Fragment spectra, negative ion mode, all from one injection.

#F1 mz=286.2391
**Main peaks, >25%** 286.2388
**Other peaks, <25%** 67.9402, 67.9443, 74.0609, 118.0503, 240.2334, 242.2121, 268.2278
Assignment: Fragments: 268.2278 C16H30NO2-, 242.2121 C14H28NO2-, 240.2334 C15H30NO-, 74.0609 C3H8NO-. Ion formula C16H32NO3-; adduct and structure open. Eluted at 12.1 min. CE 30.

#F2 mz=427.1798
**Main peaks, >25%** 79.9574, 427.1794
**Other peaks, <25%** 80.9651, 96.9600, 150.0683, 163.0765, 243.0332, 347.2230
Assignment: Likely formula C21H32O7S ([M-H]-, ion C21H31O7S-). Eluted at 12.1 min. CE 30.
Chance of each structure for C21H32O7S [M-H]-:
  Cc1c(C)c2c(c(C)c1OS(=O)(=O)O)CCC(C)(CCCC(C)CCC(=O)O)O2 (in silico) (0.19)
  other (0.81)

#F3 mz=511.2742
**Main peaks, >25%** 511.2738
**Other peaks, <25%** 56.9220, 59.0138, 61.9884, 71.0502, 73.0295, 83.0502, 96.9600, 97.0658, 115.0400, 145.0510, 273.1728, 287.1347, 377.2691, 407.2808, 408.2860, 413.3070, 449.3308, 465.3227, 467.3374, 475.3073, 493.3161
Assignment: Likely formula C27H44O7S ([M-H]-, ion C27H43O7S-). Likely class: Steroids and steroid derivatives. Eluted at 12.0 min. CE 30.
Chance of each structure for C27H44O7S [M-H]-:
  eurysterol B sulfonic acid, CC(C)CC=CC(C)C1CCC2C1(C)CCC1C23CC(O)C2(O)CC(OS(=O)(=O)O)CCC12CO3 (0.34)
  CC(C)C(O)C(=O)CC(C)C1CCC2C3CC(O)C4CC(OS(=O)(=O)O)CCC4(C)C3=CCC12C (0.11)
  CC(C)CC(=O)CC(C)(O)C1CCC2C3CC(O)C4CC(OS(=O)(=O)O)CCC4(C)C3=CCC21C (0.10)
  CC(C)CC1OC1C(C)C1CCC2C3=CCC4C(OS(=O)(=O)O)C(O)C(O)CC4(C)C3CCC21C (0.08)
  other (0.37)

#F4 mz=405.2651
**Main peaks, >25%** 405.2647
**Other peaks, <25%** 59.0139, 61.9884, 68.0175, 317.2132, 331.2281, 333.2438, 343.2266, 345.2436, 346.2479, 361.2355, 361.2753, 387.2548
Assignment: Ion formula C24H37O5-; adduct and structure open. Eluted at 12.0 min. CE 30.

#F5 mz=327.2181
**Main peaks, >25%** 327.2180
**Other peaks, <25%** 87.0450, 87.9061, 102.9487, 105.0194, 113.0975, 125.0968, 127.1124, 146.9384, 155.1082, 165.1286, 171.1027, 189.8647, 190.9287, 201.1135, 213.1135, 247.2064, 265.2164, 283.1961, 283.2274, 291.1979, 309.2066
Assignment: Likely formula C18H32O5 ([M-H]-, ion C18H31O5-). Eluted at 12.0 min. CE 30.
Chance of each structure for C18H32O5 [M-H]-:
  CCCCCC(O)C1C=CC(CCCCCCCC(=O)O)OO1 (0.08)
  other (0.92)

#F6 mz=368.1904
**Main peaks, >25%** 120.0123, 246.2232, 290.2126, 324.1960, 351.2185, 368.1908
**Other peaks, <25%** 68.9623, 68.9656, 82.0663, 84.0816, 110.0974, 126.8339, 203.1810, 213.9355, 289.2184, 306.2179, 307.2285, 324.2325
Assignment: Likely formula C19H31NO4S ([M-H]-, ion C19H30NO4S-). Eluted at 12.1 min. CE 30.
Chance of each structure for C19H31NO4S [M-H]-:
  CC(=CCCC(C)=CCNC(CS)C(=O)O)CCC=C(C)CC(=O)O (0.17)
  other (0.83)

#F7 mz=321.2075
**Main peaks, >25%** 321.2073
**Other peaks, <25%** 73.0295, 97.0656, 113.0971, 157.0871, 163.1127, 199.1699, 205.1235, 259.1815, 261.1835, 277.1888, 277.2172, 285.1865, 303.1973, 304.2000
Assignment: Ion formula C19H29O4-; adduct and structure open. Eluted at 12.0 min. CE 30.

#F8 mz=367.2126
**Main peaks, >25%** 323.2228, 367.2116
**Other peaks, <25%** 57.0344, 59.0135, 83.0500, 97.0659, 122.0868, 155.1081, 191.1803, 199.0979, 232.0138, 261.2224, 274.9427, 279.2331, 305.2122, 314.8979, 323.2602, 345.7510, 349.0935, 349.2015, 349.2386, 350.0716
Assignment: Likely formula C20H32O6 ([M-H]-, ion C20H31O6-). Eluted at 12.1 min. CE 30.
Chance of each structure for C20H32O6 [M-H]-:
  CCCCC1C=CC(CCCCCCCC(=O)O)C(C(=O)O)C1C(=O)O (0.20)
  5,11-dimethylpentadeca-3,12-diene-1,6,15-tricarboxylic acid, CC(C=CCCC(=O)O)CCCCC(C(=O)O)C(C)C=CCCC(=O)O (0.09)
  CC(=CCCC(=CCCC(C)CC(=O)O)C(=O)O)CCCC(C)C(=O)O (in silico) (0.03)
  other (0.68)

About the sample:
Acquired on: Thermo Scientific Q Exactive Plus
